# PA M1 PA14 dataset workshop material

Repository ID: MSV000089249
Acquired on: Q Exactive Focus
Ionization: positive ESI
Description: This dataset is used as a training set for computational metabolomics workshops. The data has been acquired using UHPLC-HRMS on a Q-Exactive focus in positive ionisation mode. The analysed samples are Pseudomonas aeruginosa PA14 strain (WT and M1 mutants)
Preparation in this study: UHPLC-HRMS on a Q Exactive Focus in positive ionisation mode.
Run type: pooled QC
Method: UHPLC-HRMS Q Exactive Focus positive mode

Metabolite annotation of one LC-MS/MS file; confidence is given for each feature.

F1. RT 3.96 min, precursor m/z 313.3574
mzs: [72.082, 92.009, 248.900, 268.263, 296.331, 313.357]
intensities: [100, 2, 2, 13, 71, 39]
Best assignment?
Likely formula C20H44N2 ([M+H]+, ion C20H45N2+). Class: Organonitrogen compounds. Confidence 0.99.
Fragment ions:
  72.082 C4H10N+
  296.331 C20H42N+ (NH3 lost)
  313.357 C20H45N2+ (precursor)

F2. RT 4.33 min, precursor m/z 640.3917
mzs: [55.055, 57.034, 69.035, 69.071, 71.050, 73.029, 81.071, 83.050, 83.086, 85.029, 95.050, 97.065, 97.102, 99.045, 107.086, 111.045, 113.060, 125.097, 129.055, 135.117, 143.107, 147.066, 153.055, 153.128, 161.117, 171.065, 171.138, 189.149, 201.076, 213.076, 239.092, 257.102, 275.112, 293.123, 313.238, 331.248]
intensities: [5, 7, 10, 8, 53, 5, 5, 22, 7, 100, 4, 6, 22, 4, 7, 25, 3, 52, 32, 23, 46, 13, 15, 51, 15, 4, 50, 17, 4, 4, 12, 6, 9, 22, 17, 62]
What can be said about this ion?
Likely formula C30H54O13 ([M+NH4]+, ion C30H58NO13+). Confidence 1.00.
Fragment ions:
  55.055 C4H7+
  57.034 C3H5O+
  71.050 C4H7O+
  73.029 C3H5O2+
  81.071 C6H9+
  83.050 C5H7O+
  83.086 C6H11+
  85.029 C4H5O2+
  95.050 C6H7O+
  97.065 C6H9O+
  97.102 C7H13+
  99.045 C5H7O2+
  107.086 C8H11+
  111.045 C6H7O2+
  125.097 C8H13O+
  129.055 C6H9O3+
  135.117 C10H15+
  143.107 C8H15O2+
  147.066 C6H11O4+
  153.055 C8H9O3+
  153.128 C10H17O+
  161.117 C8H17O3+
  171.065 C8H11O4+
  171.138 C10H19O2+
  189.149 C10H21O3+
  239.092 C12H15O5+
  257.102 C12H17O6+
  275.112 C12H19O7+
  293.123 C12H21O8+
  313.238 C18H33O4+
  331.248 C18H35O5+
Candidates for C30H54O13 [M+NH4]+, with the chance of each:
  CCCCCCCC(CC(=O)OC(CCCCC)CC(=O)O)OC1OC(C)C(O)C(O)C1OC1OC(C)C(O)C(O)C1O, p=10%
  CCCCCCCC(CC(=O)O)OC(=O)CC(CCCCC)OC1OC(C)C(O)C(O)C1OC1OC(C)C(O)C(O)C1O, p=6%
  none of these, p=84%

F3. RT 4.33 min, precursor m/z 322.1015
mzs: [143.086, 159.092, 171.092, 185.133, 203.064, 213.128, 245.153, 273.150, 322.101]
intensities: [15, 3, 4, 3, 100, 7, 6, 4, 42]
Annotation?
Not annotated.
